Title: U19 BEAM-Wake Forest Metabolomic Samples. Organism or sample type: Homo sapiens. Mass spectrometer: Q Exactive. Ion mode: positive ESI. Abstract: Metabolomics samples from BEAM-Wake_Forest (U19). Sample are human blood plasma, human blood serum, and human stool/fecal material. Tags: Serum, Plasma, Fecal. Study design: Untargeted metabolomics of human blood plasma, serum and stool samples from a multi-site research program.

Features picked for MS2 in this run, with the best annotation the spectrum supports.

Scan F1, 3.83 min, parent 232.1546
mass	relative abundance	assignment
215.1281	1000	C11H19O4+
129.0550	601	C6H9O3+
111.0443	563	C6H7O2+
205.1228	555
135.0808	483	C9H11O+
101.0599	379	C5H9O2+
69.0703	277	C5H9+
159.0806	276
164.9206	198
147.0658	197	C6H11O4+
149.0600	178
97.0649	175	C6H9O+
187.1123	169
151.0756	161	C9H11O2+
83.0494	154	C5H7O+
216.1313	137
107.0495	83	C7H7O+
130.0585	79
175.0754	72
96.9221	62
55.0548	53	C4H7+
59.0496	53	C3H7O+
C11H22NO4+; most likely C11H18O4 as [M+NH4]+. No structure assigned.
Structure candidates for C11H18O4 [M+NH4]+, most likely first: 3,3-dimethyl-1,5-dioxacycloundecane-6,11-dione, CC1(C)COC(=O)CCCCC(=O)OC1 24%; 1,7-dioxacyclotridecane-8,13-dione, O=C1CCCCC(=O)OCCCCCO1 9%; 3-methyl-1,6-dioxacyclododecane-7,12-dione, CC1CCOC(=O)CCCCC(=O)OC1 5%; 2-tert-butyl-1,3-dioxonane-4,9-dione, CC(C)(C)C1OC(=O)CCCCC(=O)O1 4%; none of these 58%

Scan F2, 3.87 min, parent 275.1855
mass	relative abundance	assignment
257.1748	1000	C14H25O4+
125.0964	729	C8H13O+
189.1126	618	C9H17O4+
97.1013	553	C7H13+
171.1017	519	C9H15O3+
69.0702	351	C5H9+
258.1783	186
107.0857	147	C8H11+
83.0857	145	C6H11+
55.0547	96	C4H7+
135.0808	67	C9H11O+
190.1159	64
126.0997	63
153.0912	63
172.1050	57
239.1644	54	C14H23O3+
67.0546	52	C5H7+
98.1046	48
69.0338	47	C4H5O+
221.1539	46	C14H21O2+
81.0701	43	C6H9+
143.1070	39
C14H27O5+; most likely C14H26O5 as [M+H]+. No structure assigned. Likely class: Hydroxy acids and derivatives.
Structure candidates for C14H26O5 [M+H]+, most likely first: neopentyl glycol azelate, CC(C)(CO)COC(=O)CCCCCCCC(=O)O 30%; 9-(5-hydroxypentoxy)-9-oxononanoic acid, O=C(O)CCCCCCCC(=O)OCCCCCO 9%; none of these 61%

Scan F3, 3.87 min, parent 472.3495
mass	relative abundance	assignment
59.0496	1000	C3H7O+
89.0598	887	C4H9O2+
133.0863	398	C6H13O3+
159.1382	359	C9H19O2+
103.0755	275	C5H11O2+
57.0704	197	C4H9+
101.0599	158	C5H9O2+
115.1119	125	C7H15O+
87.0806	114	C5H11O+
73.0652	112	C4H9O+
55.0547	109	C4H7+
177.1130	109	C8H17O4+
91.8884	101
83.0859	101	C6H11+
101.0963	89	C6H13O+
160.1414	82
97.0648	80	C6H9O+
87.0443	74	C4H7O2+
328.9775	64
312.3494	62
52.9860	45
C22H50NO9+; most likely C22H46O9 as [M+NH4]+. No structure assigned. Likely class: Organooxygen compounds.

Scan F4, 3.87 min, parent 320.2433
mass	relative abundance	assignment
257.1750	1000	C14H25O4+
189.1131	277	C9H17O4+
69.0704	200	C5H9+
171.1022	179	C9H15O3+
258.1784	175
275.1862	131	C14H27O5+
125.0967	117	C8H13O+
81.0702	101	C6H9+
295.8654	84
97.1017	82	C7H13+
91.8885	74
95.0859	74	C7H11+
99.0442	72	C5H7O2+
272.1620	70
63.0490	63
C16H34NO5+; most likely C16H30O5 as [M+NH4]+. No structure assigned.

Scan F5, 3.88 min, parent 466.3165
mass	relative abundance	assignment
412.2851	1000	C26H38NO3+
337.2530	693	C24H33O+
76.0396	417	C2H6NO2+
209.1330	412	C16H17+
319.2424	408	C24H31+
413.2885	309
227.1432	302	C16H19O+
158.0814	287	C7H12NO3+ (piece *C(C)CCC(=O)NCC(=O)O)
213.1643	213	C16H21+
338.2563	193
199.1488	173	C15H19+
227.1797	155	C17H23+
430.2957	141	C26H40NO4+
320.2458	126
159.1170	118	C12H15+
107.0857	116	C8H11+
211.1485	113	C16H19+
225.1640	104	C17H21+
145.1016	98	C11H13+
81.0701	92	C6H9+
147.1172	91	C11H15+
121.1016	87	C9H13+
[M+H]+, C26H43NO6, CC(CCC(=O)NCC(=O)O)C1CCC2C3C(O)CC4CC(O)CCC4(C)C3CC(O)C12C, glycocholic acid [level 2]. Belongs to Lipids and lipid-like molecules > Steroids and steroid derivatives.

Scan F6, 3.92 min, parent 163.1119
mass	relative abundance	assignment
107.0494	1000	C7H7O+
135.0809	578	C9H11O+
163.1119	336	precursor
108.0527	80
136.0842	63
139.9825	36
100.0244	15
116.9665	15
146.0815	14
117.0549	13
80.9453	11
91.0542	10
105.0336	10
The ion is C11H15O+.
Structure candidates for C11H16O2 [M+H-H2O]+, most likely first: 1-(4-ethoxyphenyl)propan-1-ol, CCOc1ccc(C(O)CC)cc1 18%; none of these 82%

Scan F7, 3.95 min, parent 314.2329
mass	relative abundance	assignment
85.0286	1000	C4H5O2+
314.2329	437	precursor
60.0813	115	C3H10N+
255.1596	75	C14H23O4+
69.0703	48	C5H9+
86.0319	43
144.1024	26
153.1278	20
83.0858	17
125.0965	17
269.1288	17
189.1123	17
91.8885	16
64.9778	14
256.1638	12
151.0759	11
57.0340	11
95.0855	11
90.9769	10
93.0701	10
[M+H]+ of CAR 10:1, C17H31NO4 (rule-based lipid annotation).

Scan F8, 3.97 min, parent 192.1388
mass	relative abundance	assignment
119.0495	1000	C8H7O+
192.1388	799	precursor
128.0196	160
120.0529	95
100.0758	69	C5H10NO+
110.0089	45
135.0445	31
72.0447	25
130.0173	20
58.0656	19
91.0543	18
72.0810	17
129.0202	17
109.0649	17
170.9731	16
100.0245	15
146.0302	12
105.0700	11
59.0496	10
The ion is C12H18NO+. Likely class: Benzene and substituted derivatives.
